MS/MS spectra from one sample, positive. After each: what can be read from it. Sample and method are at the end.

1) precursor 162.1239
strong (>30%): 85.029 [C4H5O2+ loss of C2H11N3] 70.065 [C4H8N+ loss of C2H8N2O2]
medium (5-30%): 144.113 [C6H14N3O+ loss of H2O] 130.098 [C5H12N3O+ loss of CH4O] 127.039 112.087 [C5H10N3+ loss of CH6O2] 105.034 103.039 99.044 97.065 97.029 85.065 [C5H9O+ loss of CH7N3O] 84.960 73.029 [C3H5O2+ loss of C3H11N3] 69.034 [C4H5O+ loss of C2H11N3O]
weak (<5%): 101.023 71.069 71.049 61.029 57.034 [C3H5O+] 56.965 55.018
Identity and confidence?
C6H16N3O2+; most likely C6H15N3O2 as [M+H]+. No structure assigned. It comes off at 0.4 min.

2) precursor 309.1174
strong (>30%): 189.076 [C8H13O5+] 147.065 [C6H11O4+] 129.055 [C6H9O3+] 127.039 [C6H7O3+] 111.044 [C6H7O2+] 103.039 [C4H7O3+] 99.044 [C5H7O2+] 85.029 [C4H5O2+] 83.049 [C5H7O+] 69.034 [C4H5O+]
medium (5-30%): 165.076 [C6H13O5+] 150.055 145.050 [C6H9O4+] 101.060 [C5H9O2+] 97.028 [C5H5O2+] 91.039 [C3H7O3+] 87.044 [C4H7O2+] 81.034 [C5H5O+] 71.050 [C4H7O+] 61.029 [C2H5O2+] 57.034 [C3H5O+] 55.055 [C4H7+]
Identity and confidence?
Composition C12H21O9+; not identified further. It comes off at 0.4 min.

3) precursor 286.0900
strong (>30%): 286.092 [precursor] 124.039 [C6H6NO2+]
medium (5-30%): 125.043 106.029 [C6H4NO+]
weak (<5%): 250.071 85.028
Best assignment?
Composition C12H16NO7+; not identified further. Likely class: Pyridines and derivatives. It comes off at 0.4 min.
Possible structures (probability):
0.25 Buchananine, O=C(OCC1OC(O)C(O)C(O)C1O)c1cccnc1 as [M+H]+
0.06 O=CC(O)C(O)C(O)C(O)COC(=O)c1ccncc1 as [M+H]+
0.05 O=CC(O)C(O)C(O)C(O)COC(=O)c1cccnc1 as [M+H]+
0.03 N-Glucosylnicotinate, O=C(O)c1ccc[n+](C2OC(CO)C(O)C(O)C2O)c1 as [M]+
0.61 none of these

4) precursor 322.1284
strong (>30%): 322.128 [precursor] 160.076 [C10H10NO+]
medium (5-30%): 161.079 144.081 [C10H10N+] 142.066 [C10H8N+] 141.054 [C7H9O3+] 127.039 [C6H7O3+] 123.044 [C7H7O2+] 109.028 [C6H5O2+] 97.028 [C5H5O2+] 85.029 [C4H5O2+] 69.034 [C4H5O+]
weak (<5%): 87.044 73.029
Best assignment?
C16H20NO6+; most likely C16H19NO6 as [M+H]+. No structure assigned. It comes off at 0.4 min.

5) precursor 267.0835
strong (>30%): 267.084 [precursor]
medium (5-30%): 221.081 207.065 [C11H11O4+ loss of H5NaO2] 205.047 [C9H10NaO4+ loss of C2H6O2] 193.087 [C11H13O3+ loss of H3NaO3] 177.055 [C10H9O3+ loss of CH7NaO3] 165.091 [C10H13O2+] 165.055 [C9H9O3+] 161.060 [C10H9O2+] 153.055 [C8H9O3+] 147.044 [C9H7O2+] 137.060 [C8H9O2+] 136.062 113.964 99.044 [C5H7O2+] 97.028 [C5H5O2+] 95.049 [C6H7O+] 89.060 [C4H9O2+] 87.044 [C4H7O2+] 85.028 [C4H5O2+] 73.029 [C3H5O2+]
weak (<5%): 163.076 [C10H11O2+]
Identity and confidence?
Composition C11H16NaO6+; not identified further. Another ion of the same compound would help confirm this. It comes off at 0.5 min.

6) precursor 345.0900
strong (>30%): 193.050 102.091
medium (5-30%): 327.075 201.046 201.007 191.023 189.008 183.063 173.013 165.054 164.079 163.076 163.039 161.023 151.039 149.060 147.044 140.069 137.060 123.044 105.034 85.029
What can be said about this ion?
Unknown. It comes off at 0.5 min.

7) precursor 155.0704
strong (>30%): 155.070 [precursor] 137.060 [C8H9O2+ loss of H2O] 111.044 [C6H7O2+ loss of C2H4O] 109.065 [C7H9O+ loss of CH2O2] 95.049 [C6H7O+ loss of C2H4O2] 81.070 [C6H9+ loss of C2H2O3] 67.055 [C5H7+ loss of C3H4O3]
medium (5-30%): 131.974 129.055 [C6H9O3+ loss of C2H2] 127.075 123.044 113.964 99.044 [C5H7O2+ loss of C3H4O] 97.065 [C6H9O+ loss of C2H2O2] 95.086 93.070 [C7H9+ loss of CH2O3] 85.065 85.029 [C4H5O2+ loss of C4H6O] 83.049 [C5H7O+ loss of C3H4O2] 79.054 [C6H7+ loss of C2H4O3] 72.937 55.018 [C3H3O+]
Annotation?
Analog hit: Monomethyl glutaric acid | COC(=O)CCCC(=O)O | [M+H-H2O]+ | delta +26.0157 | +C2H2. That gives C8H11O3+. The link is tentative. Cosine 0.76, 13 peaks. It comes off at 1.3 min.

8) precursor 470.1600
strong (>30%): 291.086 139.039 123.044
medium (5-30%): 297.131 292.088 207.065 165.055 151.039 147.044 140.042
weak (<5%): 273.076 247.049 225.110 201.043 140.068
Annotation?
Unassigned. It comes off at 1.4 min.

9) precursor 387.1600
strong (>30%): 387.161 [precursor]
medium (5-30%): 207.099 [C10H16NaO3+] 203.053 [C6H12NaO6+] 163.074 [C10H11O2+]
weak (<5%): 297.129 247.047 [C9H11O8+] 225.901 205.084 [C10H14NaO3+] 155.070 [C8H11O3+] 140.068 85.019
Best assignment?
C16H28NaO9+; most likely C16H28O9 as [M+Na]+. No structure assigned. It comes off at 1.4 min.

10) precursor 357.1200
strong (>30%): 105.034 [C7H5O+]
medium (5-30%): 153.055 [C8H9O3+] 139.039 [C7H7O3+] 127.039 [C6H7O3+] 111.044 [C6H7O2+] 106.037 99.044 [C5H7O2+] 97.028 [C5H5O2+] 95.049 [C6H7O+]
weak (<5%): 199.061 [C9H11O5+] 123.044 [C7H7O2+] 103.039 85.029 [C4H5O2+] 83.049
What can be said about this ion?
C16H21O9+; most likely C16H20O9 as [M+H]+. No structure assigned. Likely class: Benzene and substituted derivatives. It comes off at 1.5 min.

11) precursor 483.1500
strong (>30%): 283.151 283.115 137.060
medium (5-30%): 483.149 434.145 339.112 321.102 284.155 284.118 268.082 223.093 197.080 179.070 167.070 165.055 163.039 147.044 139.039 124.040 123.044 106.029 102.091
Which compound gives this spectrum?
No annotation. It comes off at 1.6 min.

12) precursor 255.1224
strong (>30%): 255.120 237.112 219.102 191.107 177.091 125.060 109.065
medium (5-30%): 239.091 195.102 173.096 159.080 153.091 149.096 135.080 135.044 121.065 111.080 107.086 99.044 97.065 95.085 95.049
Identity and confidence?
Unassigned. It comes off at 1.9 min.

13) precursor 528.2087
strong (>30%): 249.076 [C13H13O5+] 227.092 [C11H15O5+] 209.081 [C11H13O4+] 177.055 [C10H9O3+] 167.070 [C9H11O3+] 105.034 [C7H5O+]
medium (5-30%): 283.151 267.156 267.086 [C13H15O6+] 249.113 [C14H17O4+] 181.049 [C9H9O4+] 149.060 [C9H9O2+] 127.039 [C6H7O3+] 123.044 [C7H7O2+] 109.028 [C6H5O2+] 108.045 106.037 97.028 [C5H5O2+] 87.044 [C4H7O2+] 85.028 [C4H5O2+] 81.034 [C5H5O+] 69.034 [C4H5O+]
Identity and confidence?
C24H34NO12+; most likely C24H30O12 as [M+NH4]+. No structure assigned. It comes off at 2.0 min.

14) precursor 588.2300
strong (>30%): 211.096 [C11H15O4+] 193.086 [C11H13O3+] 181.050 [C9H9O4+]
medium (5-30%): 415.163 267.156 259.085 249.111 [C14H17O4+] 231.055 212.100 182.053 179.070 [C10H11O3+] 167.071 [C9H11O3+] 163.075 [C10H11O2+] 137.060 [C8H9O2+] 131.049 [C9H7O+]
weak (<5%): 541.253 199.061 [C9H11O5+] 194.089 133.028 [C8H5O2+] 97.029
Annotation?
C26H38NO14+; most likely C26H34O14 as [M+NH4]+. No structure assigned. It comes off at 2.0 min.

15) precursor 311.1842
strong (>30%): 311.183 [precursor] 293.135 275.149 173.117 [C9H17O3+] 165.091 [C10H13O2+] 155.107 [C9H15O2+] 125.096 123.080 109.101 [C8H13+] 109.065 [C7H9O+] 99.044 [C5H7O2+]
medium (5-30%): 189.127 [C13H17O+] 151.076 [C9H11O2+] 149.096 [C10H13O+] 137.096 [C9H13O+] 127.112 [C8H15O+] 125.060 [C7H9O2+] 119.086 [C9H11+] 107.086 [C8H11+] 95.086 [C7H11+] 93.070 [C7H9+] 71.049 [C4H7O+]
Annotation?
Composition C17H27O5+; not identified further. Another ion of the same compound would help confirm this. It comes off at 2.1 min.

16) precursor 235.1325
strong (>30%): 235.132 [precursor] 218.154 217.123 [C14H17O2+ loss of H2O] 199.112 [C14H15O+ loss of 2 H2O] 189.127 [C13H17O+ loss of CH2O2] 175.112 [C12H15O+ loss of C2H4O2] 171.117 [C13H15+ loss of CH2O2 + H2O] 157.101 [C12H13+ loss of C2H6O3] 121.065 [C8H9O+] 109.065 [C7H9O+] 107.086 [C8H11+] 105.070 [C8H9+] 97.065 [C6H9O+] 95.086 [C7H11+] 95.049 [C6H7O+] 93.070 [C7H9+] 81.070 [C6H9+]
medium (5-30%): 135.081 [C9H11O+] 125.096 123.081 119.086 [C9H11+] 99.044 [C5H7O2+]
Identity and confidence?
Composition C14H19O3+; not identified further. It comes off at 2.1 min.

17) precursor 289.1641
strong (>30%): 253.143 [C14H21O4+ loss of 2 H2O] 235.133 [C14H19O3+ loss of 3 H2O] 217.122 [C14H17O2+ loss of H8O4] 209.154 [C13H21O2+ loss of CH4O4] 207.138 [C13H19O2+ loss of CH6O4] 199.112 [C14H15O+ loss of H10O5] 193.122 [C12H17O2+ loss of C2H8O4] 175.112 [C12H15O+] 147.117 [C11H15+] 121.065 [C8H9O+] 109.065 [C7H9O+]
medium (5-30%): 211.133 [C12H19O3+ loss of C2H6O3] 189.127 [C13H17O+] 165.127 [C11H17O+] 139.075 [C8H11O2+] 127.075 [C7H11O2+] 107.086 [C8H11+] 99.044 [C5H7O2+] 97.065 [C6H9O+] 95.086 [C7H11+] 93.070 [C7H9+] 81.070 [C6H9+]
What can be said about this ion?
C14H25O6+; most likely C14H24O6 as [M+H]+. No structure assigned. It comes off at 2.1 min.
Possible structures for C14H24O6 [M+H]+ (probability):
0.30 3,10-dihydroxy-4,9-dimethyldodec-6-enedioic acid, CC(CC=CCC(C)C(O)CC(=O)O)C(O)CC(=O)O
0.70 none of these

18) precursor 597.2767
strong (>30%): 417.154 253.143 [C14H21O4+] 249.112 [C14H17O4+] 235.133 [C14H19O3+] 233.081 [C13H13O4+] 217.123 [C14H17O2+] 181.050 [C9H9O4+] 167.070 [C9H11O3+] 121.065 [C8H9O+] 85.029 [C4H5O2+]
medium (5-30%): 353.194 [C19H29O6+] 281.136 254.148 236.137 211.133 [C12H19O3+] 199.111 [C14H15O+] 193.122 [C12H17O2+] 189.128 [C13H17O+] 175.112 [C12H15O+] 157.087 [C8H13O3+] 137.060 [C8H9O2+] 129.054 [C6H9O3+]
What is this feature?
Composition C26H45O15+; not identified further. Another ion of the same compound would help confirm this. It comes off at 2.1 min.

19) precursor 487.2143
strong (>30%): 487.215 [precursor]
medium (5-30%): 335.095 [C11H20NaO10+]
weak (<5%): 356.177 355.173 [C16H28NaO7+] 341.103 336.098 307.127 275.072 203.053 [C6H12NaO6+] 191.082 181.050 [C9H9O4+] 163.039 [C9H7O3+] 157.159 [C10H21O+] 151.039 [C8H7O3+] 133.086 [C6H13O3+] 127.039 [C6H7O3+] 123.044 [C7H7O2+] 99.044 [C5H7O2+] 95.049 [C6H7O+] 89.060 [C4H9O2+] 85.028 [C4H5O2+] 83.086 [C6H11+]
What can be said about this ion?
C21H36NaO11+; most likely C21H36O11 as [M+Na]+. No structure assigned. It comes off at 2.1 min.

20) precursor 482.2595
strong (>30%): 153.127 [C10H17O+]
medium (5-30%): 181.049 154.131 135.117 [C10H15+] 133.049 [C5H9O4+] 115.039 [C5H7O3+] 97.028 [C5H5O2+] 93.070 [C7H9+] 87.044 [C4H7O2+] 85.029 [C4H5O2+] 81.070 [C6H9+] 71.049 69.034 [C4H5O+]
weak (<5%): 145.050 [C6H9O4+] 127.039 [C6H7O3+] 107.086 [C8H11+]
What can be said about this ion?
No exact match. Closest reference: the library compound, CC(O)C=CC1C(C)CC(OC2OC(COC3OCC(O)(CO)C3O)C(O)C(O)C2O)CC1(C)C ([M+NH4]+ 524.3065), shifted by -42.0470 (-C3H6). That gives C21H36O11 ([M+NH4]+). The formula is firmer than the structure. It comes off at 2.1 min.

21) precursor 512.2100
strong (>30%): 267.156 167.070 [C9H11O3+] 105.034 [C7H5O+]
medium (5-30%): 268.160 267.086 [C13H15O6+] 249.076 [C13H13O5+] 211.096 [C11H15O4+] 181.049 [C9H9O4+] 137.060 [C8H9O2+] 127.039 [C6H7O3+] 123.044 [C7H7O2+] 109.028 [C6H5O2+] 108.044 106.037 97.028 [C5H5O2+] 85.029 [C4H5O2+] 81.034 [C5H5O+] 69.034 [C4H5O+]
weak (<5%): 319.118 [C17H19O6+] 229.107 [C11H17O5+] 193.086 [C11H13O3+] 167.034 [C8H7O4+]
Identity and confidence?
C24H34NO11+; most likely C24H30O11 as [M+NH4]+. No structure assigned. It comes off at 2.2 min.

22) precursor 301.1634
strong (>30%): 301.164 [precursor] 267.159 265.143 [C15H21O4+ loss of 2 H2O] 249.148 245.138 [C12H21O5+ loss of C3H4O] 209.117 [C12H17O3+ loss of C3H8O3] 183.102 [C10H15O3+] 167.107 [C10H15O2+] 165.091 [C10H13O2+] 163.112 [C11H15O+] 145.101 [C11H13+] 139.112 [C9H15O+] 135.117 [C10H15+] 121.101 101.060 [C5H9O2+] 99.044 [C5H7O2+] 93.070 [C7H9+]
medium (5-30%): 191.107 [C12H15O2+] 149.096 [C10H13O+] 123.080 107.086 [C8H11+] 81.070 [C6H9+]
What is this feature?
Composition C15H25O6+; not identified further. It comes off at 2.2 min.

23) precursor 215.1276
strong (>30%): 215.128 [precursor] 151.112 [C10H15O+ loss of CH2O2 + H2O] 133.101 [C10H13+ loss of CH6O4] 109.101 [C8H13+]
medium (5-30%): 197.117 [C11H17O3+ loss of H2O] 179.107 [C11H15O2+ loss of 2 H2O] 161.096 [C11H13O+ loss of 3 H2O] 155.107 151.075 134.104 127.112 123.117 [C9H15+ loss of C2H4O4] 123.080 109.065 [C7H9O+] 107.086 [C8H11+] 105.070 [C8H9+] 95.086 [C7H11+] 93.070 [C7H9+] 91.054 [C7H7+] 81.070 [C6H9+] 71.049 [C4H7O+] 67.055 [C5H7+]
What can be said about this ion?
Level 3: related to the [M+H]+ ion of Dodecanedioic acid, O=C(O)CCCCCCCCCCC(=O)O, with -CH4 (-16.0313 Da). Likely C11H18O4, observed as [M+H]+. Treat the relationship as a lead only. It comes off at 2.3 min.

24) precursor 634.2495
strong (>30%): 249.076 [C13H13O5+] 167.070 [C9H11O3+] 137.060 [C8H9O2+] 105.034 [C7H5O+]
medium (5-30%): 351.178 315.122 [C18H19O5+] 307.151 303.122 [C17H19O5+] 267.086 [C13H15O6+] 168.074 138.063 127.039 [C6H7O3+] 123.044 [C7H7O2+] 109.028 [C6H5O2+] 97.028 [C5H5O2+] 81.034 [C5H5O+]
weak (<5%): 283.096 250.079 163.076 106.037 85.028
Which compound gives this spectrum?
C31H40NO13+; most likely C31H36O13 as [M+NH4]+. No structure assigned. It comes off at 2.3 min.

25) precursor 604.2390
strong (>30%): 137.060 [C8H9O2+] 105.034 [C7H5O+]
medium (5-30%): 267.086 [C13H15O6+] 249.076 [C13H13O5+] 138.063 127.039 [C6H7O3+] 123.044 [C7H7O2+] 109.028 [C6H5O2+] 97.028 [C5H5O2+]
weak (<5%): 307.151 285.112 250.079 181.050 [C9H9O4+] 85.065 [C5H9O+] 81.034 [C5H5O+]
Best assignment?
C30H38NO12+; most likely C30H34O12 as [M+NH4]+. No structure assigned. It comes off at 2.4 min.

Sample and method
Source: Homo sapiens
Instrument: Q Exactive
Method: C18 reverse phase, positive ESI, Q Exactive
Material: arm skin swab
Time: day 8
Extract: ethanol-water (9:1)
Tags: SEED, untargeted metabolomics, fecal
